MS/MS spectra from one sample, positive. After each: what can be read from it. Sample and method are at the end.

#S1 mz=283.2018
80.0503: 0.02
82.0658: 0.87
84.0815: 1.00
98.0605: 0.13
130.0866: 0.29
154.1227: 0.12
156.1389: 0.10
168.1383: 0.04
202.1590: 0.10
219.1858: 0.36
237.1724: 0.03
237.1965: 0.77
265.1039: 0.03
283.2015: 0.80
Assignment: The ion is C15H27N2O3+. Likely class: Carboxylic acids and derivatives. Elutes at 230 s.
Peaks:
283.2015 C15H27N2O3+ precursor
237.1965 C14H25N2O+ loss of CH2O2
219.1858 C14H23N2+ loss of CH2O2 + H2O
202.1590 C14H20N+ loss of CH7NO3
156.1389 C9H18NO+
154.1227 C9H16NO+
130.0866 C6H12NO2+
98.0605 C5H8NO+
84.0815 C5H10N+
82.0658 C5H8N+

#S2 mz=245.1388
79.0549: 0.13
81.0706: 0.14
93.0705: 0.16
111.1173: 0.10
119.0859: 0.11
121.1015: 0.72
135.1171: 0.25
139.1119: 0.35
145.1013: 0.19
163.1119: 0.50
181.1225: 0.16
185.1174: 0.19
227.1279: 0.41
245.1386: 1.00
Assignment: Likely formula C12H20O5 ([M+H]+, ion C12H21O5+). Elutes at 257 s.
Candidates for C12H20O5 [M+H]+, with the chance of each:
Pandangolide 1a, CC1CCCCCC(O)C(=O)C(O)CC(=O)O1 (9%)
6-[5-(carboxymethyl)oxolan-2-yl]hexanoic acid, O=C(O)CCCCCC1CCC(CC(=O)O)O1 (5%)
O=C(O)CCCCCCCC1OC(=O)CC1O (3%)
none of these (83%)
Peaks:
245.1386 C12H21O5+ precursor
227.1279 C12H19O4+ loss of H2O
185.1174 C10H17O3+ loss of C2H4O2
181.1225 C11H17O2+ loss of CH2O2 + H2O
163.1119 C11H15O+ loss of CH6O4
145.1013 C11H13+
139.1119 C9H15O+
135.1171 C10H15+
121.1015 C9H13+
119.0859 C9H11+
111.1173 C8H15+
93.0705 C7H9+
81.0706 C6H9+
79.0549 C6H7+

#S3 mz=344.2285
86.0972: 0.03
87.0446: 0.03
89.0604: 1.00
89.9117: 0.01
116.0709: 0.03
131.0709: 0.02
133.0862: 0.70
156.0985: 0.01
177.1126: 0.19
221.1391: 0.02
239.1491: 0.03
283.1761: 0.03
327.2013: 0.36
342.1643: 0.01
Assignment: Best structure, with high confidence: heptaethylene glycol, OCCOCCOCCOCCOCCOCCOCCO (C14H30O8, [M+NH4]+). Likely class: Organooxygen compounds. Elutes at 196 s.
Candidates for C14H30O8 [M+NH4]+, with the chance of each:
heptaethylene glycol, OCCOCCOCCOCCOCCOCCOCCO (96%)
none of these (4%)
Peaks:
327.2013 C14H31O8+ loss of NH3
177.1126 C8H17O4+ (*CCOCCOCCOCCO)
133.0862 C6H13O3+ (*CCOCCOCCO)
89.0604 C4H9O2+ (*CCOCCO)

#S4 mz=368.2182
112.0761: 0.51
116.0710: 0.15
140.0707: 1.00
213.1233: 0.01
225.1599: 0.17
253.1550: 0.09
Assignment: Likely formula C18H29N3O5 ([M+H]+, ion C18H30N3O5+). Likely class: Polypeptides. Elutes at 259 s.
Candidates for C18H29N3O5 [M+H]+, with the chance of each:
CCC(C)C(NC(=O)C1CCCN1C(C)=O)C(=O)N1CCCC1C(=O)O (in silico) (16%)
CC(=O)N1CCCC1C(=O)NC(CC(C)C)C(=O)N1CCCC1C(=O)O (in silico) (9%)
none of these (75%)
Peaks:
253.1550 C13H21N2O3+
225.1599 C12H21N2O2+
140.0707 C7H10NO2+
116.0710 C5H10NO2+
112.0761 C6H10NO+

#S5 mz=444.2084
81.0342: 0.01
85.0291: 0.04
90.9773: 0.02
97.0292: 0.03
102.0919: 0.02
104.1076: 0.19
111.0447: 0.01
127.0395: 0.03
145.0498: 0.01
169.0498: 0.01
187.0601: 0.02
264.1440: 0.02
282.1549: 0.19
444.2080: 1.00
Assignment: The ion is C17H34NO12+. Elutes at 20 s.
Candidates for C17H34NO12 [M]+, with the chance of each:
C[N+](C)(C)CCOOCC1OC(OC2(CO)OC(CO)C(O)C2O)C(O)C(O)C1O (11%)
none of these (89%)
Peaks:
444.2080 C17H34NO12+ precursor
282.1549 C11H24NO7+
187.0601 C8H11O5+
169.0498 C8H9O4+
145.0498 C6H9O4+
127.0395 C6H7O3+
111.0447 C6H7O2+
104.1076 C5H14NO+
102.0919 C5H12NO+
97.0292 C5H5O2+
85.0291 C4H5O2+
81.0342 C5H5O+

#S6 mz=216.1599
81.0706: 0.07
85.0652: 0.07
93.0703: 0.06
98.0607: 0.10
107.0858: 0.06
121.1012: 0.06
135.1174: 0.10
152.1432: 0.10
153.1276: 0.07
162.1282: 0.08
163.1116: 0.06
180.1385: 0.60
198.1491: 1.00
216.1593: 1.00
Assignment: Likely formula C11H21NO3 ([M+H]+, ion C11H22NO3+). Elutes at 196 s.
Peaks:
216.1593 C11H22NO3+ precursor
198.1491 C11H20NO2+ loss of H2O
180.1385 C11H18NO+ loss of 2 H2O
163.1116 C11H15O+ loss of 2 H2O + NH3
162.1282 C11H16N+ loss of 3 H2O
153.1276 C10H17O+ loss of CH5NO2
152.1432 C10H18N+ loss of CH2O2 + H2O
135.1174 C10H15+ loss of CH7NO3
121.1012 C9H13+ loss of C2H9NO3
107.0858 C8H11+
98.0607 C5H8NO+
93.0703 C7H9+
85.0652 C5H9O+
81.0706 C6H9+

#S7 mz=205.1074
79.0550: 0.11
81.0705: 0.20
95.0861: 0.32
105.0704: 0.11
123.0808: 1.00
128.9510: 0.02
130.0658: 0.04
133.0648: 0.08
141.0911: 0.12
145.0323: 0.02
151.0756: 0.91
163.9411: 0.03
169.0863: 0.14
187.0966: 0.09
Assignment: Likely formula C9H16O5 ([M+H]+, ion C9H17O5+). Elutes at 202 s.
Candidates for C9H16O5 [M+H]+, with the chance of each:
4-hydroxynonanedioic acid, O=C(O)CCCCC(O)CCC(=O)O (15%)
3-hydroxynonanedioic acid, O=C(O)CCCCCC(O)CC(=O)O (in silico) (8%)
2-hydroxynonanedioic acid, O=C(O)CCCCCCC(O)C(=O)O (7%)
none of these (70%)
Peaks:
187.0966 C9H15O4+ loss of H2O
169.0863 C9H13O3+ loss of 2 H2O
151.0756 C9H11O2+ loss of 3 H2O
141.0911 C8H13O2+ loss of CH2O2 + H2O
133.0648 C9H9O+ loss of H8O4
123.0808 C8H11O+ loss of CH6O4
105.0704 C8H9+
95.0861 C7H11+
81.0705 C6H9+
79.0550 C6H7+

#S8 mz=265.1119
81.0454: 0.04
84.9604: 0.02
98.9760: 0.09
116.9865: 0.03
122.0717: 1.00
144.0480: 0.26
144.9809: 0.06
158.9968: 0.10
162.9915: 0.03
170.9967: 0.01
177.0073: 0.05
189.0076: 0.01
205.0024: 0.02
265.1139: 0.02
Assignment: The ion is C12H17N4OS+. Elutes at 27 s.
Peaks:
265.1139 C12H17N4OS+ precursor
144.0480 C6H10NOS+
122.0717 C6H8N3+
81.0454 C4H5N2+

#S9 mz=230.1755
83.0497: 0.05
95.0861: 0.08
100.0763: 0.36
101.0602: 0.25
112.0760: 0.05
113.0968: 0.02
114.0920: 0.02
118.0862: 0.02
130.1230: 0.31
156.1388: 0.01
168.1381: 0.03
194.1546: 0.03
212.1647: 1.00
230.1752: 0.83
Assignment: The ion is C12H24NO3+. Elutes at 228 s.
Peaks:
230.1752 C12H24NO3+ precursor
212.1647 C12H22NO2+ loss of H2O
130.1230 C7H16NO+
112.0760 C6H10NO+
101.0602 C5H9O2+
100.0763 C5H10NO+
95.0861 C7H11+
83.0497 C5H7O+

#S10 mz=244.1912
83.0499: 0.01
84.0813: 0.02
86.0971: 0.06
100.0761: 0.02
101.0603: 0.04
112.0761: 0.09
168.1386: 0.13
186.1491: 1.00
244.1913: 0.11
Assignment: Likely formula C13H25NO3 ([M+H]+, ion C13H26NO3+). Elutes at 216 s.
Peaks:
244.1913 C13H26NO3+ precursor
186.1491 C10H20NO2+ loss of C3H6O
168.1386 C10H18NO+ loss of C3H8O2
112.0761 C6H10NO+
101.0603 C5H9O2+
86.0971 C5H12N+

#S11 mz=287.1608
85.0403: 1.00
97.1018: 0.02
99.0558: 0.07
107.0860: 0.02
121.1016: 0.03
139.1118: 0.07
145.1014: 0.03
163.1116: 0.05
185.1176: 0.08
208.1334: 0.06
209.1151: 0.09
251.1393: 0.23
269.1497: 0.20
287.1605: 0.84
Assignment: Best ion formula, uncertain: C13H23N2O5+. Elutes at 229 s.
Peaks:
287.1605 C13H23N2O5+ precursor
269.1497 C13H21N2O4+ loss of H2O
251.1393 C13H19N2O3+ loss of 2 H2O
209.1151 C7H17N2O5+ loss of C6H6
208.1334 C12H18NO2+ loss of CH5NO3
185.1176 C10H17O3+
163.1116 C11H15O+
139.1118 C9H15O+
99.0558 C4H7N2O+
85.0403 C3H5N2O+

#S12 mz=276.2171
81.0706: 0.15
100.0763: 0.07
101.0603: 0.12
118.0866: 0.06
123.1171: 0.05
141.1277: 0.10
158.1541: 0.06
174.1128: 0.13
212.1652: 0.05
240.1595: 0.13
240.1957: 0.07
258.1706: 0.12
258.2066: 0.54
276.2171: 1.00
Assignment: Best ion formula, uncertain: C14H30NO4+. Elutes at 241 s.
Peaks:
276.2171 C14H30NO4+ precursor
258.2066 C14H28NO3+ loss of H2O
240.1957 C14H26NO2+ loss of 2 H2O
212.1652 C12H22NO2+ loss of C2H8O2
174.1128 C8H16NO3+
158.1541 C9H20NO+
141.1277 C9H17O+
123.1171 C9H15+
118.0866 C5H12NO2+
101.0603 C5H9O2+
100.0763 C5H10NO+
81.0706 C6H9+

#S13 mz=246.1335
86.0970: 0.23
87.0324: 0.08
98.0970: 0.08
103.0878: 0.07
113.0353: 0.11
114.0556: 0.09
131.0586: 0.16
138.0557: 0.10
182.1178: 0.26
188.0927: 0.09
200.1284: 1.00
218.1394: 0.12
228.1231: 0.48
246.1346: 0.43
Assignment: The ion is C11H20NO5+. Likely class: Carboxylic acids and derivatives. Elutes at 39 s.
Peaks:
246.1346 C11H20NO5+ precursor
228.1231 C11H18NO4+ loss of H2O
218.1394 C10H20NO4+ loss of CO
200.1284 C10H18NO3+ loss of CH2O2
188.0927 C8H14NO4+ loss of C3H6O
182.1178 C10H16NO2+ loss of CH2O2 + H2O
114.0556 C5H8NO2+
98.0970 C6H12N+
86.0970 C5H12N+

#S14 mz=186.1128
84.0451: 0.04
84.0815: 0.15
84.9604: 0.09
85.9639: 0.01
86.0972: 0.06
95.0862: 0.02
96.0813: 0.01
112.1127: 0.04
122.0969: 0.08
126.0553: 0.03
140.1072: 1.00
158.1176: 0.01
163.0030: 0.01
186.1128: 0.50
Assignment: Likely formula C9H15NO3 ([M+H]+, ion C9H16NO3+). Elutes at 231 s.
Peaks:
186.1128 C9H16NO3+ precursor
140.1072 C8H14NO+ loss of CH2O2
122.0969 C8H12N+ loss of CH2O2 + H2O
86.0972 C5H12N+
84.0815 C5H10N+
84.0451 C4H6NO+

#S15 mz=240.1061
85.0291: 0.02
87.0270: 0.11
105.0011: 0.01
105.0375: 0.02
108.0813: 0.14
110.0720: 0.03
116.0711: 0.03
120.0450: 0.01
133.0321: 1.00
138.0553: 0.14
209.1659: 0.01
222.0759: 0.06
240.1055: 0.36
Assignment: Likely formula C12H17NO2S ([M+H]+, ion C12H18NO2S+). Likely class: Carboxylic acids and derivatives. Elutes at 180 s.
Peaks:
240.1055 C12H18NO2S+ precursor
138.0553 C7H8NO2+
133.0321 C5H9O2S+
108.0813 C7H10N+
87.0270 C4H7S+

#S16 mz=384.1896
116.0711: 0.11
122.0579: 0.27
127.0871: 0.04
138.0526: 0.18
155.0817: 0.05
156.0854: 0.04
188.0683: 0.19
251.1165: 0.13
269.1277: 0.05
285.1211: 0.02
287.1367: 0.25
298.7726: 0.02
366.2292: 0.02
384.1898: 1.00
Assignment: Likely formula C19H27N3O4 ([M+Na]+, ion C19H27N3NaO4+). Likely class: Carboxylic acids and derivatives. Elutes at 237 s.
Candidates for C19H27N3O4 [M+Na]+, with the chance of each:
NCCCCC(=O)NC(Cc1ccccc1)C(=O)N1CCCC1C(=O)O (in silico) (16%)
Val-Phe-Pro, CC(C)C(N)C(=O)NC(Cc1ccccc1)C(=O)N1CCCC1C(=O)O (8%)
none of these (76%)
Peaks:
384.1898 C19H27N3NaO4+ precursor
287.1367 C14H20N2NaO3+ loss of C5H7NO
285.1211 C14H18N2NaO3+ loss of C5H9NO
269.1277 C14H18N2NaO2+
251.1165 C14H16N2NaO+
155.0817 C7H11N2O2+
138.0526 C5H9NNaO2+
127.0871 C6H11N2O+
122.0579 C5H9NNaO+
116.0711 C5H10NO2+

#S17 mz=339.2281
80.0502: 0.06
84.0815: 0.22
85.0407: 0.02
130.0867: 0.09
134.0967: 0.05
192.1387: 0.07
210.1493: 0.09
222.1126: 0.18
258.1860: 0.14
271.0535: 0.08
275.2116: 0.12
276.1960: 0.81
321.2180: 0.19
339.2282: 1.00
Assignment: The ion is C18H31N2O4+. Likely class: Carboxylic acids and derivatives. Elutes at 218 s.
Peaks:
339.2282 C18H31N2O4+ precursor
321.2180 C18H29N2O3+ loss of H2O
276.1960 C17H26NO2+ loss of CH5NO2
275.2116 C17H27N2O+ loss of CH2O2 + H2O
258.1860 C17H24NO+ loss of CH7NO3
222.1126 C12H16NO3+
210.1493 C12H20NO2+
192.1387 C12H18NO+
134.0967 C9H12N+
130.0867 C6H12NO2+
84.0815 C5H10N+
80.0502 C5H6N+

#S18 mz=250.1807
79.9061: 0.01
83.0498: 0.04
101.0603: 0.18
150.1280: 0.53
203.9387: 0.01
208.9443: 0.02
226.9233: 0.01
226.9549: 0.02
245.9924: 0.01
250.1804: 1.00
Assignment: The ion is C15H24NO2+. Elutes at 253 s.
Peaks:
250.1804 C15H24NO2+ precursor
150.1280 C10H16N+
101.0603 C5H9O2+
83.0498 C5H7O+

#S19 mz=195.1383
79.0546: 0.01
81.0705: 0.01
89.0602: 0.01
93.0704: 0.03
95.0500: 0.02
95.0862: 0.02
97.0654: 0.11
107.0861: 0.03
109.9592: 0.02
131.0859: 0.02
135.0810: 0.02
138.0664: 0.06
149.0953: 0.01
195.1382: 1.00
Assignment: The ion is C12H19O2+. Elutes at 217 s.
Candidates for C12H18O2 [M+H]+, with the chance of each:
CC1C2=CC(=O)CCC2(C)CCC1O (10%)
CC1CCC2(C)CCC(=O)C=C2C1O (10%)
Teuhetenone A, CC1(O)CCCC2(C)CCC(=O)C=C12 (8%)
none of these (72%)
Peaks:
195.1382 C12H19O2+ precursor
135.0810 C9H11O+ loss of C3H8O
131.0859 C10H11+ loss of C2H8O2
107.0861 C8H11+ loss of C4H8O2
97.0654 C6H9O+ loss of C6H10O
95.0862 C7H11+
95.0500 C6H7O+
93.0704 C7H9+
81.0705 C6H9+
79.0546 C6H7+

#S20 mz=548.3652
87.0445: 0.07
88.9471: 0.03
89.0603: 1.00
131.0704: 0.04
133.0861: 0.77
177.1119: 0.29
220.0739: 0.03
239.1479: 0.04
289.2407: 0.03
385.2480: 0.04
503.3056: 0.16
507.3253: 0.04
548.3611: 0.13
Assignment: Likely formula C24H50O12 ([M+NH4]+, ion C24H54NO12+). Likely class: Organooxygen compounds. Elutes at 246 s.
Candidates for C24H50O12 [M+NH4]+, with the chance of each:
CCOCCOCCOCCOCCOCCOCCOCCOCCOCCOCCOCCO (in silico) (13%)
none of these (87%)
Peaks:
548.3611 C24H54NO12+ precursor
177.1119 C8H17O4+
133.0861 C6H13O3+
89.0603 C4H9O2+
87.0445 C4H7O2+

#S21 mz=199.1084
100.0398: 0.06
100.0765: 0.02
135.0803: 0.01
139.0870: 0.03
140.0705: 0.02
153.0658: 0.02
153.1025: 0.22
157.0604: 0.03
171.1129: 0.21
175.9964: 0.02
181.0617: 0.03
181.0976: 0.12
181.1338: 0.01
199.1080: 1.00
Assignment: The ion is C9H15N2O3+. Likely class: Carboxylic acids and derivatives. Elutes at 43 s.
Peaks:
199.1080 C9H15N2O3+ precursor
181.0976 C9H13N2O2+ loss of H2O
171.1129 C8H15N2O2+ loss of CO
157.0604 C6H9N2O3+ loss of C3H6
153.1025 C8H13N2O+ loss of CH2O2
153.0658 C7H9N2O2+ loss of C2H6O
140.0705 C7H10NO2+ loss of C2H5NO
139.0870 C7H11N2O+ loss of C2H4O2
100.0765 C5H10NO+ loss of C4H5NO2
100.0398 C4H6NO2+ loss of C5H9NO

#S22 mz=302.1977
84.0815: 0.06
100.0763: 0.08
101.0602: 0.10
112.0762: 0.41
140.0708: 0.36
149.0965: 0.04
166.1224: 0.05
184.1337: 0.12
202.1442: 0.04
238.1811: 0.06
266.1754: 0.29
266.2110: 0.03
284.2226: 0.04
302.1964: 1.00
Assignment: Likely formula C15H27NO5 ([M+H]+, ion C15H28NO5+). Elutes at 231 s.
Peaks:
302.1964 C15H28NO5+ precursor
266.1754 C15H24NO3+ loss of 2 H2O
238.1811 C14H24NO2+ loss of CH2O2 + H2O
202.1442 C10H20NO3+
184.1337 C10H18NO2+
166.1224 C10H16NO+
149.0965 C10H13O+
140.0708 C7H10NO2+
112.0762 C6H10NO+
101.0602 C5H9O2+
100.0763 C5H10NO+
84.0815 C5H10N+

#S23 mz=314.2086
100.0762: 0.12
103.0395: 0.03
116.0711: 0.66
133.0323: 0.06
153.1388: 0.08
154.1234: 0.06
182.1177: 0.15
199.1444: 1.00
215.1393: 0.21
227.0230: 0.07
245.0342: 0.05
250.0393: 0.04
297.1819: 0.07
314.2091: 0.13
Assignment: Likely formula C15H27N3O4 ([M+H]+, ion C15H28N3O4+). Likely class: Carboxylic acids and derivatives. Elutes at 179 s.
Peaks:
314.2091 C15H28N3O4+ precursor
297.1819 C15H25N2O4+ loss of NH3
215.1393 C10H19N2O3+ loss of C5H9NO
199.1444 C10H19N2O2+
182.1177 C10H16NO2+
154.1234 C9H16NO+
153.1388 C9H17N2+
116.0711 C5H10NO2+
100.0762 C5H10NO+

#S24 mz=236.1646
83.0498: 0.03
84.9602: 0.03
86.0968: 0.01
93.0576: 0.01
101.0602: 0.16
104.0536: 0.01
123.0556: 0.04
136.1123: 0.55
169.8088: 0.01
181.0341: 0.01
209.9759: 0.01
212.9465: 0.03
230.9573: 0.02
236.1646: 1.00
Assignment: The ion is C14H22NO2+. Elutes at 219 s.
Peaks:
236.1646 C14H22NO2+ precursor
136.1123 C9H14N+
101.0602 C5H9O2+
83.0498 C5H7O+

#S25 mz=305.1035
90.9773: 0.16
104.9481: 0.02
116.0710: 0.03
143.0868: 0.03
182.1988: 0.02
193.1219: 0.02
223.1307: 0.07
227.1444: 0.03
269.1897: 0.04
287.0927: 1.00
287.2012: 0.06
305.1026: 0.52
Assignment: Likely formula C11H22O6S ([M+Na]+, ion C11H22NaO6S+). Elutes at 210 s.
Peaks:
305.1026 C11H22NaO6S+ precursor
287.0927 C11H20NaO5S+ loss of H2O
223.1307 C11H20NaO3+ loss of H2O3S

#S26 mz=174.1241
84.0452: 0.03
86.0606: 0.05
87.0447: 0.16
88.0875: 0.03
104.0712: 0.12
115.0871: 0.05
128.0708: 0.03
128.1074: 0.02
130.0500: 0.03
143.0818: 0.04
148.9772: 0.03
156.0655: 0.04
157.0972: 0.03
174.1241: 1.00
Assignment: Likely formula C7H15N3O2 ([M+H]+, ion C7H16N3O2+). Likely class: Carboxylic acids and derivatives. Elutes at 38 s.
Candidates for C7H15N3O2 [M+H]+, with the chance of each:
CN=C(NC)NCCCC(=O)O (in silico) (20%)
none of these (80%)
Peaks:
174.1241 C7H16N3O2+ precursor
157.0972 C7H13N2O2+ loss of NH3
143.0818 C6H11N2O2+ loss of CH5N
128.0708 C6H10NO2+ loss of CH6N2
115.0871 C5H11N2O+ loss of C2H5NO
104.0712 C4H10NO2+ loss of C3H6N2
88.0875 C3H10N3+ loss of C4H6O2
87.0447 C4H7O2+ loss of C3H9N3
86.0606 C4H8NO+ loss of C3H8N2O
84.0452 C4H6NO+ loss of C3H10N2O

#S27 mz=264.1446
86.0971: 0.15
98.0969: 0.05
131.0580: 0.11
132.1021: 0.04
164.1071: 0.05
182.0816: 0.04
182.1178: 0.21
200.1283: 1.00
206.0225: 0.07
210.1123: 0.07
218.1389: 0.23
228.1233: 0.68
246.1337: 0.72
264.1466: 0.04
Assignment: Level 3: related to the [M+H]+ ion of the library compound, CC(C)CC(NC(C=O)C(O)C(O)C(O)CO)C(=O)O, with -CH2O (-30.0106 Da). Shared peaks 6, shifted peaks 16. Formula C11H21NO6, [M+H]+. The scaffold is a hypothesis. Elutes at 41 s.
Peaks:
264.1466 C11H22NO6+ precursor
246.1337 C11H20NO5+ loss of H2O
228.1233 C11H18NO4+ loss of 2 H2O
218.1389 C10H20NO4+ loss of CH2O2
210.1123 C11H16NO3+ loss of 3 H2O
200.1283 C10H18NO3+ loss of CH2O2 + H2O
182.1178 C10H16NO2+ loss of CH6O4
164.1071 C10H14NO+
132.1021 C6H14NO2+
98.0969 C6H12N+
86.0971 C5H12N+

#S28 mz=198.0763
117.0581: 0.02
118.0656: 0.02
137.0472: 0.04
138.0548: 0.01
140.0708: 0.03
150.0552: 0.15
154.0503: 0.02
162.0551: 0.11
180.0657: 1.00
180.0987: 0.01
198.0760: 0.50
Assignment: Likely formula C9H11NO4 ([M+H]+, ion C9H12NO4+). Elutes at 31 s.
Candidates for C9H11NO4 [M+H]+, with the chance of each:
3-hydroxy-2-(4-hydroxyanilino)propanoic acid, O=C(O)C(CO)Nc1ccc(O)cc1 (22%)
O=C(O)c1ccc(O)c(NCCO)c1 (in silico) (11%)
none of these (67%)
Peaks:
198.0760 C9H12NO4+ precursor
180.0657 C9H10NO3+ loss of H2O
162.0551 C9H8NO2+ loss of 2 H2O
150.0552 C8H8NO2+ loss of CH4O2

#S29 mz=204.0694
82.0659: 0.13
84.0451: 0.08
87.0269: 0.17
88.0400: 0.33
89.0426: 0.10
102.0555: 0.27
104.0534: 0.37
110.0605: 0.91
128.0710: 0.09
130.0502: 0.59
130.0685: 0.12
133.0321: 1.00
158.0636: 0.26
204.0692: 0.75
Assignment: Best ion formula, uncertain: C8H14NO3S+. Elutes at 174 s.
Peaks:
204.0692 C8H14NO3S+ precursor
158.0636 C7H12NOS+ loss of CH2O2
133.0321 C5H9O2S+ loss of C3H5NO
130.0685 C6H12NS+ loss of C2H2O3
130.0502 C5H8NO3+ loss of C3H6S
128.0710 C6H10NO2+ loss of C2H4OS
110.0605 C6H8NO+ loss of C2H6O2S
104.0534 C4H10NS+
102.0555 C4H8NO2+
88.0400 C3H6NO2+
87.0269 C4H7S+
84.0451 C4H6NO+
82.0659 C5H8N+

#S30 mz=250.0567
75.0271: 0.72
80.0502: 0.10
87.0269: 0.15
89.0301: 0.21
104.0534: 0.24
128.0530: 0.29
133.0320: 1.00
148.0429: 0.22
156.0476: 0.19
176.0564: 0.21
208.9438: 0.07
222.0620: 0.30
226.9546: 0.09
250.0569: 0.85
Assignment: Formula C9H15NO3S2 ([M+H]+), rings plus double bonds: 3. No structure assigned. Elutes at 238 s.
Peaks:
250.0569 C9H16NO3S2+ precursor
222.0620 C8H16NO2S2+ loss of CO
176.0564 C7H14NS2+ loss of C2H2O3
156.0476 C7H10NOS+ loss of C2H6O2S
148.0429 C5H10NO2S+
133.0320 C5H9O2S+
128.0530 C6H10NS+
104.0534 C4H10NS+
87.0269 C4H7S+
80.0502 C5H6N+
75.0271 C3H7S+

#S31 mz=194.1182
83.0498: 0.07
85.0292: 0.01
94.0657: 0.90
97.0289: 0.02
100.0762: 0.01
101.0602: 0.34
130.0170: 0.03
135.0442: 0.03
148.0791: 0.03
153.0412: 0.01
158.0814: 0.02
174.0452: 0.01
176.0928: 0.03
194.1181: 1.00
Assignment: The ion is C11H16NO2+. Elutes at 23 s.
Candidates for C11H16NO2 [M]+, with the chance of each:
5-(2-methylpyridin-1-ium-1-yl)pentanoic acid, Cc1cccc[n+]1CCCCC(=O)O (30%)
5-(4-methylpyridin-1-ium-1-yl)pentanoic acid, Cc1cc[n+](CCCCC(=O)O)cc1 (22%)
Cc1ccc[n+](CCCCC(=O)O)c1 (in silico) (4%)
none of these (44%)
Peaks:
194.1181 C11H16NO2+ precursor
101.0602 C5H9O2+ loss of C6H7N
94.0657 C6H8N+
83.0498 C5H7O+

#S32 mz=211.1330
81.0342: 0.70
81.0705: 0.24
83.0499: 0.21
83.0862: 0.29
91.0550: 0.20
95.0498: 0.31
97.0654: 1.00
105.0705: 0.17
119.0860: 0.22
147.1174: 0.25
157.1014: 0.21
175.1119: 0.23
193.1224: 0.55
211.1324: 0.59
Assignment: The ion is C12H19O3+. Elutes at 262 s.
Candidates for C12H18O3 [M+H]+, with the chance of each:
2-furan-octanoic acid, O=C(O)CCCCCCCc1ccco1 (29%)
none of these (71%)
Peaks:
211.1324 C12H19O3+ precursor
193.1224 C12H17O2+ loss of H2O
175.1119 C12H15O+ loss of 2 H2O
157.1014 C12H13+ loss of 3 H2O
147.1174 C11H15+ loss of CH2O2 + H2O
119.0860 C9H11+ loss of C3H8O3
105.0705 C8H9+
97.0654 C6H9O+
95.0498 C6H7O+
91.0550 C7H7+
83.0862 C6H11+
83.0499 C5H7O+
81.0705 C6H9+
81.0342 C5H5O+

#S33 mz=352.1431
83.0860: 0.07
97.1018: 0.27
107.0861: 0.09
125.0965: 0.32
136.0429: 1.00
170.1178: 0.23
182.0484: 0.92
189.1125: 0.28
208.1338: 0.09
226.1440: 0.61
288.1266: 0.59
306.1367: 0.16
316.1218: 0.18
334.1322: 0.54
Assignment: Likely formula C14H25NO7S ([M+H]+, ion C14H26NO7S+). Likely class: Carboxylic acids and derivatives. Elutes at 253 s.
Candidates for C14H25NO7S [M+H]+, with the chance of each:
CS(=O)(=O)CCC(NC(=O)CCCCCCCC(=O)O)C(=O)O (in silico) (22%)
none of these (78%)
Peaks:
334.1322 C14H24NO6S+ loss of H2O
316.1218 C14H22NO5S+ loss of 2 H2O
288.1266 C13H22NO4S+ loss of CH2O2 + H2O
226.1440 C12H20NO3+
208.1338 C12H18NO2+
189.1125 C9H17O4+
182.0484 C5H12NO4S+
170.1178 C9H16NO2+
136.0429 C4H10NO2S+
125.0965 C8H13O+
107.0861 C8H11+
97.1018 C7H13+
83.0860 C6H11+

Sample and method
Source: Mus musculus
Instrument: Q Exactive
Material: feces
Health: healthy
Treatment: iron-enriched diet (0.6% Fe)
Method: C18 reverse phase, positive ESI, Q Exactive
Extract: methanol-water (4:1)
Time: day 75
Data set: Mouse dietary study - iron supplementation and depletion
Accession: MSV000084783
